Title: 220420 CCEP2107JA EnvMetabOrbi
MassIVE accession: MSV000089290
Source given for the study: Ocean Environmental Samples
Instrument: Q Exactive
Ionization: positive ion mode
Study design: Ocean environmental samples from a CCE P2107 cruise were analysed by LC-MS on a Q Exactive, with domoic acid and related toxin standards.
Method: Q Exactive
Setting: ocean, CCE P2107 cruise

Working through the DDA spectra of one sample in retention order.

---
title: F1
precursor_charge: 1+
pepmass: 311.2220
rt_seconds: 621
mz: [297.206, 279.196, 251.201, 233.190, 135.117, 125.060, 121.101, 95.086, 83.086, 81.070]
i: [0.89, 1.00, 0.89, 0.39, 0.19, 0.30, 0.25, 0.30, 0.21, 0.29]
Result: Composition C18H31O4+; not identified further.
Peaks:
81.070 C6H9+
83.086 C6H11+
95.086 C7H11+
121.101 C9H13+
125.060 C7H9O2+
135.117 C10H15+
233.190 C16H25O+ loss of C2H6O3
251.201 C16H27O2+ loss of C2H4O2
279.196 C17H27O3+ loss of CH4O
297.206 C17H29O4+ loss of CH2

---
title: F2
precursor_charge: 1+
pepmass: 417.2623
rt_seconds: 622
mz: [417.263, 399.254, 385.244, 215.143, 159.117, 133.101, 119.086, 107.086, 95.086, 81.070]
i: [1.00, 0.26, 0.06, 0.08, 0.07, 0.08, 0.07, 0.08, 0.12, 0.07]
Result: Composition C25H37O5+; not identified further.
Peaks:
81.070 C6H9+
95.086 C7H11+
107.086 C8H11+
119.086 C9H11+
133.101 C10H13+
159.117 C12H15+
215.143 C15H19O+
399.254 C25H35O4+ loss of H2O
417.263 C25H37O5+ (precursor)

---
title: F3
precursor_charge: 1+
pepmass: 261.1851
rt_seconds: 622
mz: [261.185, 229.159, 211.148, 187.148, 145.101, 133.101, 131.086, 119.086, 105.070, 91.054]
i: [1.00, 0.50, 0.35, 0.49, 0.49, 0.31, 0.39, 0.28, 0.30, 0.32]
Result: Composition C17H25O2+; not identified further.
Peaks:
91.054 C7H7+
105.070 C8H9+
119.086 C9H11+
131.086 C10H11+
133.101 C10H13+
145.101 C11H13+
187.148 C14H19+ loss of C3H6O2
211.148 C16H19+ loss of CH6O2
229.159 C16H21O+ loss of CH4O
261.185 C17H25O2+ (precursor)

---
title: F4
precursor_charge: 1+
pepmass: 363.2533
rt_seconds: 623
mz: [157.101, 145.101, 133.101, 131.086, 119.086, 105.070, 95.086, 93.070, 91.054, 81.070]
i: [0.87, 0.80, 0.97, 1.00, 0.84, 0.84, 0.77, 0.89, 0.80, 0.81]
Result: Ion C22H35O4+, likely [M+H]+ of C22H34O4; structure open.
Peaks:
81.070 C6H9+
91.054 C7H7+
93.070 C7H9+
95.086 C7H11+
105.070 C8H9+
119.086 C9H11+
131.086 C10H11+
133.101 C10H13+
145.101 C11H13+
157.101 C12H13+

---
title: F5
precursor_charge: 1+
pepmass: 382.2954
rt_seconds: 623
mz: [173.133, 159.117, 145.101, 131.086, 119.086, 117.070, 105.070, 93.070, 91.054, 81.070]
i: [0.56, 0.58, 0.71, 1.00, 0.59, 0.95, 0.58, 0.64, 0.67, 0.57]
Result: Composition C22H40NO4+; not identified further.
Peaks:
81.070 C6H9+
91.054 C7H7+
93.070 C7H9+
105.070 C8H9+
117.070 C9H9+
119.086 C9H11+
131.086 C10H11+
145.101 C11H13+
159.117 C12H15+
173.133 C13H17+

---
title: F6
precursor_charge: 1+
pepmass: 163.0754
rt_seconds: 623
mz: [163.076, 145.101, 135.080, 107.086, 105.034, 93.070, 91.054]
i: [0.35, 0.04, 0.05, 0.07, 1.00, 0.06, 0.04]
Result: Composition C10H11O2+; not identified further.
Peaks:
91.054 C7H7+ loss of C3H4O2
93.070 C7H9+ loss of C3H2O2
105.034 C7H5O+ loss of C3H6O
107.086 C8H11+ loss of C2O2
135.080 C9H11O+ loss of CO
163.076 C10H11O2+ (precursor)

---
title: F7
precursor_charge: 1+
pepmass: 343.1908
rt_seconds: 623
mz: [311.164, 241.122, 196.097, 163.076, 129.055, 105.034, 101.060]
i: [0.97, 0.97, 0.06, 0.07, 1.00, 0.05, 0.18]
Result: Ion C21H27O4+, likely [M+H]+ of C21H26O4; structure open.
Peaks:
101.060 C5H9O2+
105.034 C7H5O+
129.055 C6H9O3+
163.076 C10H11O2+
241.122 C16H17O2+
311.164 C20H23O3+ loss of CH4O

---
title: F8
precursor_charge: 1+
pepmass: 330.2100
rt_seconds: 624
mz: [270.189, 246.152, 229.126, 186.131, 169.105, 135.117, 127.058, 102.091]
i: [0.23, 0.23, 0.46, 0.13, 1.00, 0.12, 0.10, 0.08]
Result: Ion C17H32NO3S+, likely [M+H]+ of C17H31NO3S; structure open.
Peaks:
102.091 C5H12NO+
127.058 C7H11S+
135.117 C10H15+
169.105 C10H17S+
186.131 C10H20NS+
229.126 C12H21O2S+
246.152 C12H24NO2S+ loss of C5H8O
270.189 C15H28NOS+ loss of C2H4O2

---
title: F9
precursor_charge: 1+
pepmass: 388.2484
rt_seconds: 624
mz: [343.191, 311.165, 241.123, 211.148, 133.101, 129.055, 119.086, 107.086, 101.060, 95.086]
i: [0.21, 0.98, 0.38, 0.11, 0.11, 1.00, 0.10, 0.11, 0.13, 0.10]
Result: Ion formula probably C23H34NO4+.
Peaks:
95.086 C7H11+
101.060 C5H9O2+
107.086 C8H11+
119.086 C9H11+
129.055 C6H9O3+
133.101 C10H13+
211.148 C16H19+
241.123 C16H17O2+
311.165 C20H23O3+ loss of C3H11NO
343.191 C21H27O4+ loss of C2H7N

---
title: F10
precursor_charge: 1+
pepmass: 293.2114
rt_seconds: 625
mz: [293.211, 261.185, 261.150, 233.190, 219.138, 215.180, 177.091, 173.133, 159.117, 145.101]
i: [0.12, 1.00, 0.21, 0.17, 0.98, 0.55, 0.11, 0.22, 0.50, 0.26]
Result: Composition C18H29O3+; not identified further.
Peaks:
145.101 C11H13+
159.117 C12H15+
173.133 C13H17+
177.091 C11H13O2+
215.180 C16H23+ loss of C2H6O3
219.138 C14H19O2+ loss of C4H10O
233.190 C16H25O+ loss of C2H4O2
261.185 C17H25O2+ loss of CH4O
293.211 C18H29O3+ (precursor)

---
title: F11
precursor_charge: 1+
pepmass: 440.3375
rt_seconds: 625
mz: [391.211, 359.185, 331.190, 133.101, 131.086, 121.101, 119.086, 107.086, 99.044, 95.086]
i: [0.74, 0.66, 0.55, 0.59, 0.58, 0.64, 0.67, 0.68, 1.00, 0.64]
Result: Composition C25H46NO5+; not identified further.
Peaks:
95.086 C7H11+
99.044 C5H7O2+
107.086 C8H11+
119.086 C9H11+
121.101 C9H13+
131.086 C10H11+
133.101 C10H13+

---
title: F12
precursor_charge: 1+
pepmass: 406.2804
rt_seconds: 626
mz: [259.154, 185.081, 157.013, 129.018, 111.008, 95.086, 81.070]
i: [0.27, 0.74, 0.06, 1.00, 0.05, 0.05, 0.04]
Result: Ion C20H40NO7+, likely [M+NH4]+ of C20H36O7; structure open.
Peaks:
81.070 C6H9+
95.086 C7H11+
111.008 C5H3O3+
129.018 C5H5O4+
157.013 C6H5O5+
185.081 C9H13O4+
259.154 C13H23O5+
Possible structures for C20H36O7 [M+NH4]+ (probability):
CCCCCCOC(=O)C(O)(CC(=O)OCCCC)CC(=O)OCCCC: 28%
CCCCCCOC(=O)CC(O)(CC(=O)OCCCC)C(=O)OCCCC (in silico): 15%
tributyl 2-ethoxypropane-1,2,3-tricarboxylate, CCCCOC(=O)CC(CC(=O)OCCCC)(OCC)C(=O)OCCCC: 4%
other: 53%
